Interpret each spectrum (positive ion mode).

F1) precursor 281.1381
159.0804:100 (C11H11O+),245.1169:74 (C15H17O3+),217.1221:66 (C14H17O2+),199.1116:62 (C14H15O+),189.1273:50 (C13H17O+),171.1167:48 (C13H15+),175.1118:44 (C12H15O+),161.0959:43 (C11H13O+),157.1010:42 (C12H13+),119.0856:34 (C9H11+),203.1066:33 (C13H15O2+),187.0752:29 (C12H11O2+),133.1012:26,185.0957:26 (C13H13O+)
Assignment: C15H20O5, [M+H]+: Artemisitene or an isomer (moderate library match). C1(=C)C(=O)OC2OC3(C)CCC4C(C)CCC1C24OO3. It comes off at 77 s.

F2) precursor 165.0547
147.0442:100 (C9H7O2+),119.0495:30 (C8H7O+),165.0547:23 (precursor),137.0598:11,148.0474:4,142.9672:3,91.0547:3 (C7H7+),123.0442:2 (C7H7O2+)
Assignment: p-coumaric acid, C9H8O3, [M+H]+, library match (level 2). SMILES Oc1ccc(C=CC(=O)O)cc1 Ambiguous: 3-hydroxycinnamic acid (O=C(O)C=Cc1cccc(O)c1) fits too. Class: Cinnamic acids and derivatives. It comes off at 79 s.

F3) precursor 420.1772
217.0856:100 (C13H13O3+),167.0703:76 (C9H11O3+),183.0651:56 (C9H11O4+),173.0595:56 (C11H9O2+),155.0701:54 (C8H11O3+),123.0442:49 (C7H7O2+),205.0858:36 (C12H13O3+),249.1121:23 (C14H17O4+),184.0729:20 (C9H12O4+•),218.0921:20,339.1224:19 (C20H19O5+),63.9671:19,187.0751:18 (C12H11O2+),145.0648:18 (C10H9O+)
Assignment: Level 3: C22H28O8 | [M]+ | Lyoniresinol or isomer | c1(OC)c(O)c(OC)cc2c1C(c1cc(OC)c(O)c(OC)c1)C(CO)C(CO)C2. Class: Aryltetralin lignans. It comes off at 126 s.

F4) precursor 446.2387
249.1484:100 (C15H21O3+),203.1430:58 (C14H19O+),145.1012:42 (C11H13+),231.1378:31 (C15H19O2+),161.0964:21 (C11H13O+),189.0910:20,187.1479:18,185.1325:17 (C14H17+),107.0858:17 (C8H11+),175.1481:15 (C13H19+),250.1513:12,97.0654:11 (C6H9O+),95.0859:8 (C7H11+),161.1326:8
Assignment: [M+NH4]+ of C21H32O9; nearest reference C=CC1(C)CC(O)C2C(C)C(=O)OC2C1C(C)=COC1OC(CO)C(O)C(O)C1O, or a close isomer. It comes off at 134 s.

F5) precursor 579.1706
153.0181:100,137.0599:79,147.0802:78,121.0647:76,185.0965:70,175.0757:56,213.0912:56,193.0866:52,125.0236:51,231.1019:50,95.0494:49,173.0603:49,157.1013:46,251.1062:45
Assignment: Unassigned. It comes off at 167 s.

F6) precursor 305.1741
151.0386:100 (C8H7O3+),305.1739:71 (precursor),121.1011:27,201.0905:14 (C13H13O2+),191.0699:6 (C11H11O3+),151.0743:6,177.0904:5 (C11H13O2+),114.0914:5,139.1115:5 (C9H15O+),64.0825:4,159.0800:4,269.1529:4,167.0703:4 (C9H11O3+),137.0595:4 (C8H9O2+)
Assignment: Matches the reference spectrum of 2,6-dihydroxy-7-methoxy-1,1,4a-trimethyl-3,4,10,10a-tetrahydro-2H-phenanthren-9-one. Formula C18H24O4, ion [M+H]+, structure c12cc(OC)c(O)cc1C1(C)CCC(O)C(C)(C)C1CC2=O. It comes off at 175 s.

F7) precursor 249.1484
203.1428:100 (C14H19O+),175.1115:61 (C12H15O+),185.1323:27 (C14H17+),161.0960:23 (C11H13O+),175.0754:17 (C11H11O2+),157.1010:14 (C12H13+),83.0496:12,147.0802:7 (C10H11O+),231.1381:7 (C15H19O2+),175.1472:7,204.1466:6,249.1472:6 (precursor),121.1014:6,131.0855:6 (C10H11+)
Assignment: Formula C15H20O3, ion [M+H]+. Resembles Terrecyclic Acid (C=C1C(=O)CC2C3CCC(C(=O)O)C12CC3(C)C) but not peak for peak; possibly an isomer. Alternative with the same formula: Damsin (C=C1C(=O)OC2C1CCC(C)C1CCC(=O)C12C). It comes off at 188 s.

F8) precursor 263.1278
143.0854:100 (C11H11+),171.1167:81 (C13H15+),217.1223:70 (C14H17O2+),263.1275:64 (precursor),245.1172:58 (C15H17O3+),189.0911:45 (C12H13O2+),199.1115:43 (C14H15O+),171.0804:35 (C12H11O+),159.0804:30 (C11H11O+),145.1011:27 (C11H13+),131.0854:22 (C10H11+),227.1063:21 (C15H15O2+),173.1324:20,64.0793:17
Assignment: Formula C15H18O4, ion [M+H]+. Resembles 9-(hydroxymethyl)-3,6-dimethyl-3,3a,4,5,9a,9b-hexahydroazuleno[4,5-b]furan-2,7-dione (CC1=C2C(=O)C=C(CO)C2C2OC(=O)C(C)C2CC1) but not peak for peak; possibly an isomer. Ambiguous: CC1C(=O)OC2C3=C(CO)C(=O)C=CC3(C)CCC12 fits too. It comes off at 189 s.

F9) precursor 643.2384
181.0493:100 (C9H9O4+),191.0700:93 (C11H11O3+),167.0702:39 (C9H11O3+),131.0489:14 (C9H7O+),355.1180:12 (C20H19O6+),163.0752:11 (C10H11O2+),399.1427:10,267.1021:10 (C17H15O3+),137.0596:8 (C8H9O2+),161.0596:7 (C10H9O2+),239.0703:7,208.0724:7,153.0543:7 (C8H9O3+),299.0905:7
Assignment: Tentative: HDPP-syringaresinol (C33H38O13, [M+H]+), COc1cc(C(=O)C(CO)Oc2c(OC)cc(C3OCC4C(c5cc(OC)c(O)c(OC)c5)OCC34)cc2OC)cc(OC)c1O, or a close isomer. It comes off at 198 s.

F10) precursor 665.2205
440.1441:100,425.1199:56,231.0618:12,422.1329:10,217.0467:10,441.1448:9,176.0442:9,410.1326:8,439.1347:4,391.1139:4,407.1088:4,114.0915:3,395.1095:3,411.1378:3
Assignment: Unknown. It comes off at 198 s.

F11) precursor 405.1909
167.0701:100 (C9H11O3+),181.0496:24 (C9H9O4+),195.1018:24 (C11H15O3+),107.0494:18 (C7H7O+),181.0853:17 (C10H13O3+),163.0754:15 (C10H11O2+),251.1277:13 (C14H19O4+ (*C1OC(c2cc(OC)c(O)c(OC)c2)C(C)C1C)),173.0952:12,201.0908:12 (C13H13O2+),219.1016:10 (C13H15O3+),155.0700:9 (C8H11O3+ (*c1cc(OC)c(O)c(OC)c1)),191.1065:7 (C12H15O2+),183.0653:7 (C9H11O4+),123.0440:7 (C7H7O2+)
Assignment: Putatively Fragransin B2 (C22H28O7, [M+H]+): COc1cc(C2OC(c3cc(OC)c(O)c(OC)c3)C(C)C2C)cc(OC)c1O. Compound class: Furanoid lignans. It comes off at 242 s.

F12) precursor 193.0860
175.0752:100 (C11H11O2+),147.0803:53 (C10H11O+),193.0857:27 (precursor),165.0910:8 (C10H13O2+),119.0858:6 (C9H11+),176.0787:6,105.0704:5,133.0652:5,107.9603:4,135.0438:3,129.0695:2 (C10H9+),148.0834:2,133.1008:2,123.0805:2 (C8H11O+)
Assignment: Putatively 5-Methylmellein (C11H12O3, [M+H]+): C1(=O)OC(C)Cc2c(C)ccc(O)c21. It comes off at 262 s.

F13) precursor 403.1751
193.0859:100 (C11H13O3+),165.0908:22,105.0703:18,133.0649:18,181.0502:9,137.0600:8 (C8H9O2+),194.0907:8,150.0673:7,181.0859:5,210.0889:2
Assignment: Formula C22H26O7, ion [M+H]+. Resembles 4-(4-hydroxy-2-methoxy-3,5,6-trimethylbenzoyl)oxy-2-methoxy-3,5,6-trimethylbenzoic acid (COc1c(C)c(O)c(C)c(C)c1C(=O)Oc1c(C)c(C)c(C(=O)O)c(OC)c1C) but not peak for peak; possibly an isomer. Compound class: Depsides and depsidones. It comes off at 289 s.

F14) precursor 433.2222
181.0858:100 (C10H13O3+),216.1144:46 (C14H16O2+•),195.0650:29 (C10H11O4+),209.1171:24 (C12H17O3+),169.0858:23 (C9H13O3+ (*c1cc(OC)c(OC)c(OC)c1)),195.1015:20 (C11H15O3+),232.1093:17 (C14H16O3+•),247.1324:15 (C15H19O3+),194.0940:9,98.9844:8,265.1433:8 (C15H21O4+ (*C1OC(c2cc(OC)c(OC)c(OC)c2)C(C)C1C)),166.0625:8,154.0624:8,173.0958:6 (C12H13O+)
Assignment: [M+H]+, C24H32O7, c1(C2OC(c3cc(OC)c(OC)c(OC)c3)C(C)C2C)cc(OC)c(OC)c(OC)c1, 3,4-dimethyl-2,5-bis(3,4,5-trimethoxyphenyl)oxolane [level 2]. Class: Lignans, neolignans and related compounds / Furanoid lignans. It comes off at 317 s.

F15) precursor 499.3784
95.0860:100 (C7H11+),203.1796:96 (C15H23+),175.1482:68 (C13H19+),119.0858:51 (C9H11+),109.1016:51 (C8H13+),189.1638:43 (C14H21+),121.1014:39,133.1014:38,189.1275:37,135.1170:36 (C10H15+),147.1169:36 (C11H15+),107.0859:35 (C8H11+),81.0704:29 (C6H9+),499.3805:28 (precursor)
Assignment: Level 3: C32H50O4 | [M+H]+ | 2a-Acetoxy-3,22-stictandione or isomer | C12(C)CC(OC(C)=O)C(=O)C(C)(C)C1CCC1(C)C2CCC2C3(C)CCC(C)(C)C(=O)C3CCC21C The spectrum does not separate it from Ursolic acid 3-acetate (CC(=O)OC1CCC2(C)C(CCC3(C)C2CC=C2C4C(C)C(C)CCC4(C(=O)O)CCC23C)C1(C)C). It comes off at 425 s.

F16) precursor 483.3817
483.3827:100 (precursor),89.0602:90,95.0860:59 (C7H11+),121.1012:45,109.1013:43 (C8H13+),107.0858:39 (C8H11+),81.0705:35 (C6H9+),135.1167:29 (C10H15+),147.1169:28 (C11H15+),133.0861:26,119.0858:26 (C9H11+),69.0706:25 (C5H9+),123.1171:25 (C9H15+),161.1326:24 (C12H17+)
Assignment: Ion C32H51O3+; neutral C32H50O3, RDBE 8; structure open. It comes off at 446 s.

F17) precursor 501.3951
121.1012:100,95.0859:98 (C7H11+),109.1015:96 (C8H13+),147.1169:88 (C11H15+),107.0859:72 (C8H11+),135.1170:66 (C10H15+),161.1327:66 (C12H17+),81.0704:60 (C6H9+),175.1483:59 (C13H19+),177.1638:56 (C13H21+),123.1172:55 (C9H15+),201.1639:55 (C15H21+),149.1324:53 (C11H17+),119.0854:51 (C9H11+)
Assignment: [M+H]+ of C32H52O4; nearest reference CC(=O)OC(C)(C)C1CCC(C)(C2CCC3(C)C2CCC2C4(C)CCC(=O)C(C)(C)C4CCC23C)O1, or a close isomer. It comes off at 468 s.

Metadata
Organism or sample type: Euphorbiaceae
Mass spectrometer: Q-Exactive Plus
Study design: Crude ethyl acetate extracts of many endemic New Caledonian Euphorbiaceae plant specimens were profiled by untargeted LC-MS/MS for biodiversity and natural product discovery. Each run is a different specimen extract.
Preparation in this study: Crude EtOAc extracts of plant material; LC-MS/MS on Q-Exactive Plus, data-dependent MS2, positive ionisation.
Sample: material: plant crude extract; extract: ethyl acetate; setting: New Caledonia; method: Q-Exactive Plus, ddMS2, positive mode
Title: New Caledonian Euphorbiaceae part2
